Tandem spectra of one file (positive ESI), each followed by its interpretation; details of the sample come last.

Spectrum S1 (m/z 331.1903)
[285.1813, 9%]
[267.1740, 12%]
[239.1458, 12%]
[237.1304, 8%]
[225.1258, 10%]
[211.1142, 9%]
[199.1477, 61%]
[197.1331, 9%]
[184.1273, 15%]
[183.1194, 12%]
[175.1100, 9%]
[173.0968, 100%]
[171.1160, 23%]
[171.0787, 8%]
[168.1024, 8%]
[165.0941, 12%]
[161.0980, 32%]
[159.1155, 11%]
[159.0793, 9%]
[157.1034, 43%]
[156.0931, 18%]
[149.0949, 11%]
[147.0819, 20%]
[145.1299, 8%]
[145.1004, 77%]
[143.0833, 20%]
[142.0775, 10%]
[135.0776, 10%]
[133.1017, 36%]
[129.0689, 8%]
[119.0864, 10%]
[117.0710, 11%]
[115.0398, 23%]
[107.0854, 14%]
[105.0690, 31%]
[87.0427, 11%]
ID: Ion formula C20H27O4+; adduct and structure open. Retention time: 10.7 min.
Peak assignments: 285.1813 C19H25O2+ loss of CH2O2; 267.1740 C19H23O+ loss of CH2O2 + H2O; 225.1258 C16H17O+ loss of C4H10O3; 199.1477 C15H19+ loss of C5H8O4; 197.1331 C15H17+ loss of C5H10O4; 175.1100 C12H15O+ loss of C8H12O3; 173.0968 C12H13O+ loss of C8H14O3; 171.1160 C13H15+ loss of C7H12O4; 171.0787 C12H11O+ loss of C8H16O3; 159.1155 C12H15+ loss of C8H12O4; 159.0793 C11H11O+ loss of C9H16O3; 149.0949 C10H13O+ loss of C10H14O3; 147.0819 C10H11O+ loss of C10H16O3; 145.1004 C11H13+ loss of C9H14O4; 133.1017 C10H13+ loss of C10H14O4; 129.0689 C10H9+; 119.0864 C9H11+; 117.0710 C9H9+; 115.0398 C5H7O3+; 107.0854 C8H11+; 105.0690 C8H9+; 87.0427 C4H7O2+

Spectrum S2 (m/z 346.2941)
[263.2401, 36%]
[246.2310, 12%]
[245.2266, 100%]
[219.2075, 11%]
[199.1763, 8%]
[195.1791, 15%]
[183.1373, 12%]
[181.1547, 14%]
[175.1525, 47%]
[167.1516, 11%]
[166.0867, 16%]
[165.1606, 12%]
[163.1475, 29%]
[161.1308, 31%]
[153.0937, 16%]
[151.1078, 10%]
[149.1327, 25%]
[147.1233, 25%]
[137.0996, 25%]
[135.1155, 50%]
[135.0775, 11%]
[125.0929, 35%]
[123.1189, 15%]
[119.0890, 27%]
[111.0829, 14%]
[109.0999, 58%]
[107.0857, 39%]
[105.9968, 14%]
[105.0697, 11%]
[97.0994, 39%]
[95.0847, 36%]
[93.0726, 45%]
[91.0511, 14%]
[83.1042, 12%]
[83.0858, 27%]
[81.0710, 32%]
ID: Ion formula C19H40NO4+; adduct and structure open. Retention time: 10.3 min.
Peak assignments: 245.2266 C18H29+ loss of CH11NO4; 183.1373 C11H19O2+ loss of C8H21NO2; 163.1475 C12H19+ loss of C7H21NO4; 161.1308 C12H17+ loss of C7H23NO4; 149.1327 C11H17+ loss of C8H23NO4; 135.1155 C10H15+; 109.0999 C8H13+; 107.0857 C8H11+; 105.0697 C8H9+; 97.0994 C7H13+; 95.0847 C7H11+; 83.0858 C6H11+; 81.0710 C6H9+

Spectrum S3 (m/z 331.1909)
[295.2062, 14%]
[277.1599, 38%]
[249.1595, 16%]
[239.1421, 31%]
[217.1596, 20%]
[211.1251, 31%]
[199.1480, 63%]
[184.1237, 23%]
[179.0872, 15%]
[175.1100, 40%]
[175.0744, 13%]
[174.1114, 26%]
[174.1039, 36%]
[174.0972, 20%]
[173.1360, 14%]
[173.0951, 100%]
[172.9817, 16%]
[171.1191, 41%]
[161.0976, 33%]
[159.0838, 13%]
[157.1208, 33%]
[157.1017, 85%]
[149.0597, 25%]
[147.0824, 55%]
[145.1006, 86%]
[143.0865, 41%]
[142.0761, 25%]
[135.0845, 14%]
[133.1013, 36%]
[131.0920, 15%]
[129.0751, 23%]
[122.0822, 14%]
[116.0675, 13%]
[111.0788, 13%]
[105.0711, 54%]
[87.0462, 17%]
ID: Ion formula C20H27O4+; adduct and structure open. Retention time: 8.8 min.
Peak assignments: 277.1599 C20H21O+ loss of 3 H2O; 239.1421 C17H19O+ loss of C3H8O3; 217.1596 C15H21O+ loss of C5H6O3; 199.1480 C15H19+ loss of C5H8O4; 179.0872 C14H11+ loss of C6H16O4; 175.1100 C12H15O+ loss of C8H12O3; 175.0744 C11H11O2+ loss of C9H16O2; 173.0951 C12H13O+ loss of C8H14O3; 161.0976 C11H13O+ loss of C9H14O3; 157.1208 C9H17O2+ loss of C11H10O2; 157.1017 C12H13+ loss of C8H14O4; 149.0597 C9H9O2+ loss of C11H18O2; 145.1006 C11H13+ loss of C9H14O4; 143.0865 C11H11+ loss of C9H16O4; 133.1013 C10H13+ loss of C10H14O4; 111.0788 C7H11O+; 105.0711 C8H9+

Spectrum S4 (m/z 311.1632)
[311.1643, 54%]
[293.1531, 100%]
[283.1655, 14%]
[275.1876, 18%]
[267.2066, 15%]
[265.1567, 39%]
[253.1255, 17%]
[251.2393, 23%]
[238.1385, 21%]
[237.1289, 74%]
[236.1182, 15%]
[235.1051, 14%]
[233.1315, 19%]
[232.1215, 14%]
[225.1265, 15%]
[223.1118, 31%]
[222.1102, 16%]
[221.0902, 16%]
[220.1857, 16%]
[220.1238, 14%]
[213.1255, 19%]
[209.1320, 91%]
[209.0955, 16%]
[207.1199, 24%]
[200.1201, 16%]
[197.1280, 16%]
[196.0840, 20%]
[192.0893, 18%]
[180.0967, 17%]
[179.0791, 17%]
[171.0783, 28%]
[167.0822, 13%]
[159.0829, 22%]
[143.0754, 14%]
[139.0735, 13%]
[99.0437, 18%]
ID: Ion formula C20H23O3+; adduct and structure open. Retention time: 10.9 min.
Peak assignments: 311.1643 C20H23O3+ (precursor); 293.1531 C20H21O2+ loss of H2O; 283.1655 C19H23O2+ loss of CO; 265.1567 C19H21O+ loss of CH2O2; 237.1289 C17H17O+ loss of C3H6O2; 233.1315 C18H17+ loss of C2H6O3; 225.1265 C16H17O+ loss of C4H6O2; 223.1118 C16H15O+ loss of C4H8O2; 213.1255 C15H17O+ loss of C5H6O2; 209.1320 C16H17+ loss of C4H6O3; 209.0955 C15H13O+ loss of C5H10O2; 171.0783 C12H11O+ loss of C8H12O2; 139.0735 C8H11O2+ loss of C12H12O; 99.0437 C5H7O2+

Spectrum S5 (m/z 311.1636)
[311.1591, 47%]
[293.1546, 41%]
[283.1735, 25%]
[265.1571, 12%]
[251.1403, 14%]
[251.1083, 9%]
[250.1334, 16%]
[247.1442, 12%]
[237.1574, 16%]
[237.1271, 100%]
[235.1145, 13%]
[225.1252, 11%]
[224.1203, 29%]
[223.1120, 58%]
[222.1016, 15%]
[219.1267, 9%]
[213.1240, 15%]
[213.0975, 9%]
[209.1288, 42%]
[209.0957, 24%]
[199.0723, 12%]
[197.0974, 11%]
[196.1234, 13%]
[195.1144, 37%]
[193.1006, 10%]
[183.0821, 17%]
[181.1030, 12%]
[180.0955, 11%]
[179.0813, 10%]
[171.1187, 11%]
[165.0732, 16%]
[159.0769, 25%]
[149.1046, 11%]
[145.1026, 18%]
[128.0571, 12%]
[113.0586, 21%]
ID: Ion formula C20H23O3+; adduct and structure open. Retention time: 12.7 min.
Peak assignments: 293.1546 C20H21O2+ loss of H2O; 265.1571 C19H21O+ loss of CH2O2; 251.1403 C18H19O+ loss of C2H4O2; 251.1083 C17H15O2+ loss of C3H8O; 237.1271 C17H17O+ loss of C3H6O2; 223.1120 C16H15O+ loss of C4H8O2; 209.0957 C15H13O+ loss of C5H10O2; 197.0974 C14H13O+ loss of C6H10O2; 195.1144 C15H15+ loss of C5H8O3; 193.1006 C15H13+ loss of C5H10O3; 183.0821 C13H11O+ loss of C7H12O2; 181.1030 C14H13+ loss of C6H10O3; 145.1026 C11H13+ loss of C9H10O3; 113.0586 C6H9O2+ loss of C14H14O

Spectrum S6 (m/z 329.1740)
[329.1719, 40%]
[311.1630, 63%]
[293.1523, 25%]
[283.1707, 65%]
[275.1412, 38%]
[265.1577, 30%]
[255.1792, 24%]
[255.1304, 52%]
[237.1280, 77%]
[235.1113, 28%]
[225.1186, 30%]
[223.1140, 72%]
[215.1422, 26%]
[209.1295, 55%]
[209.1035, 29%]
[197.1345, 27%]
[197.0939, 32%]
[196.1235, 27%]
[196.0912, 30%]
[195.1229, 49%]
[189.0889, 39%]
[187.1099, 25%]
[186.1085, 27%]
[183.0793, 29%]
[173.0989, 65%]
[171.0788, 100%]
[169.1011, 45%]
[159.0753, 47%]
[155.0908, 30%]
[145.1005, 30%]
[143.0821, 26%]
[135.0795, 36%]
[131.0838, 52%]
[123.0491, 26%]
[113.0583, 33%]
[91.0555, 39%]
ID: Ion formula C20H25O4+; adduct and structure open. Retention time: 14.3 min.
Peak assignments: 329.1719 C20H25O4+ (precursor); 311.1630 C20H23O3+ loss of H2O; 293.1523 C20H21O2+ loss of 2 H2O; 283.1707 C19H23O2+ loss of CH2O2; 275.1412 C20H19O+ loss of 3 H2O; 265.1577 C19H21O+ loss of CH2O2 + H2O; 237.1280 C17H17O+ loss of C3H8O3; 235.1113 C17H15O+ loss of C3H10O3; 215.1422 C15H19O+ loss of C5H6O3; 197.0939 C14H13O+ loss of C6H12O3; 189.0889 C12H13O2+ loss of C8H12O2; 187.1099 C13H15O+ loss of C7H10O3; 183.0793 C13H11O+ loss of C7H14O3; 171.0788 C12H11O+ loss of C8H14O3; 169.1011 C13H13+ loss of C7H12O4; 145.1005 C11H13+ loss of C9H12O4; 135.0795 C9H11O+ loss of C11H14O3; 131.0838 C10H11+ loss of C10H14O4; 113.0583 C6H9O2+; 91.0555 C7H7+

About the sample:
Source: Euphorbia cyparissias
MS platform: Maxis II q-TOF
Preparation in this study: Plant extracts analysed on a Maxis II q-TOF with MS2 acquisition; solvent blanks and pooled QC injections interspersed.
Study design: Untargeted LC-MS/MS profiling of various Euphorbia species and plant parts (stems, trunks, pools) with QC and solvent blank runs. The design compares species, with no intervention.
Dataset: Various plant parts
